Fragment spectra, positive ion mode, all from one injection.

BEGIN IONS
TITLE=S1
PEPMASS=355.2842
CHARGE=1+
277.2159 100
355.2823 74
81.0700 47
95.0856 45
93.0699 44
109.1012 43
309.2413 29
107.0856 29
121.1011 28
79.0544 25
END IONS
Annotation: Unknown. Eluted at 13.8 min.

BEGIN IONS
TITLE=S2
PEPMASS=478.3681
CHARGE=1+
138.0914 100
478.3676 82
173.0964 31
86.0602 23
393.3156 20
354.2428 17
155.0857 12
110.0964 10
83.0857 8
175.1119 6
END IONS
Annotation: Ion formula probably C32H48NO2+. (p = 0.74). Eluted at 14.0 min.
Assigned peaks: 83.0857 = C6H11+ | 86.0602 = C4H8NO+ | 110.0964 = C7H12N+ | 138.0914 = C8H12NO+ | 155.0857 = C12H11+ | 173.0964 = C12H13O+ | 175.1119 = C12H15O+ | 354.2428 = C23H32NO2+ | 393.3156 = C28H41O+ (C4H7NO lost) | 478.3676 = C32H48NO2+ precursor

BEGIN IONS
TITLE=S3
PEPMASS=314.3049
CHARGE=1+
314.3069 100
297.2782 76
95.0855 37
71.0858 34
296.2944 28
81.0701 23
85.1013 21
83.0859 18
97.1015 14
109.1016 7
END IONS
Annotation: Formula C19H39NO2, ion [M+H]+. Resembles Heptadecanoyl Ethanolamide (CCCCCCCCCCCCCCCCC(=O)NCCO) but not peak for peak; possibly an isomer. Shorthand NAE 17:0. The spectrum does not place double bonds or branches. Class: Organonitrogen compounds. Eluted at 14.1 min.
Assigned peaks: 71.0858 = C5H11+ | 81.0701 = C6H9+ | 83.0859 = C6H11+ | 85.1013 = C6H13+ | 95.0855 = C7H11+ | 97.1015 = C7H13+ | 109.1016 = C8H13+ | 296.2944 = C19H38NO+ (H2O lost) | 297.2782 = C19H37O2+ (NH3 lost) | 314.3069 = C19H40NO2+ precursor

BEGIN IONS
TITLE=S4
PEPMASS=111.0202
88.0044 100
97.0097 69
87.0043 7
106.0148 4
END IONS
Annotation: Unknown. Eluted at 14.3 min.

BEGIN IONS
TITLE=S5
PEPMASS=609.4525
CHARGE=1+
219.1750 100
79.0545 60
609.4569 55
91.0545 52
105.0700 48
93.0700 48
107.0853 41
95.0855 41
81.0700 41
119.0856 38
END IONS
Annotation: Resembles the [M+H-H2O]+ spectrum of DG 36:6 (m/z 595.4721); the precursor differs by +O -H2. That gives C39H61O5+. The scaffold is a hypothesis. Eluted at 14.5 min.
Assigned peaks: 79.0545 = C6H7+ | 81.0700 = C6H9+ | 91.0545 = C7H7+ | 93.0700 = C7H9+ | 95.0855 = C7H11+ | 105.0700 = C8H9+ | 107.0853 = C8H11+ | 119.0856 = C9H11+ | 609.4569 = C39H61O5+ precursor

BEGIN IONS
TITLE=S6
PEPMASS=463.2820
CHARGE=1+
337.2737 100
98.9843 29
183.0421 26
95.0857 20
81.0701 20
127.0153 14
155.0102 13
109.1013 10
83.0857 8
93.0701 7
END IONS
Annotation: Likely formula C23H43O7P ([M+H]+, ion C23H44O7P+). Likely class: Glycerophospholipids. (p = 0.96). Eluted at 14.8 min.
Ranked candidates for C23H43O7P [M+H]+: CCCCCC=CCC=CCCCCCCCC(=O)OCC(O)COP(=O)(O)OCC 50% | CCCCCC=CCC=CCCCCCCCC(=O)OC(CO)COP(=O)(O)OCC (in silico) 3% | none of these 47%
Assigned peaks: 81.0701 = C6H9+ | 83.0857 = C6H11+ | 93.0701 = C7H9+ | 95.0857 = C7H11+ | 98.9843 = H4O4P+ | 109.1013 = C8H13+ | 127.0153 = C2H8O4P+ | 155.0102 = C3H8O5P+ | 183.0421 = C5H12O5P+ | 337.2737 = C21H37O3+

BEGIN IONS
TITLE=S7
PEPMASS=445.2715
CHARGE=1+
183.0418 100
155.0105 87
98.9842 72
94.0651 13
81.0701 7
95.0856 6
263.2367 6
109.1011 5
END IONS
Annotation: The ion is C23H42O6P+. This ion alone may not settle the call. (p = 0.95). Eluted at 14.8 min.
Assigned peaks: 81.0701 = C6H9+ | 95.0856 = C7H11+ | 98.9842 = H4O4P+ | 109.1011 = C8H13+ | 155.0105 = C3H8O5P+ | 183.0418 = C5H12O5P+ | 263.2367 = C18H31O+

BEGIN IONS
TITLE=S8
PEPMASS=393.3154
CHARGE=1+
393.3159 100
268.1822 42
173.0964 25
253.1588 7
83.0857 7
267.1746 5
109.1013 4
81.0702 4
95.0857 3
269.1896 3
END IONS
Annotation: The ion is C28H41O+. (p = 0.95). Eluted at 15.5 min.
Assigned peaks: 81.0702 = C6H9+ | 83.0857 = C6H11+ | 95.0857 = C7H11+ | 109.1013 = C8H13+ | 173.0964 = C12H13O+ | 253.1588 = C18H21O+ | 267.1746 = C19H23O+ | 268.1822 = C19H24O+• | 269.1896 = C19H25O+ | 393.3159 = C28H41O+ precursor

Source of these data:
Species: Solanum lycopersicum
MS platform: Q Exactive
Sample metadata: time: 24h; material: Seedling; extract: methanol-water (1:1); method: Scherzo column, positive ESI, Q Exactive
Project: Tomato Endophyte Positive Mode
Tags: Tomato, Endophyte
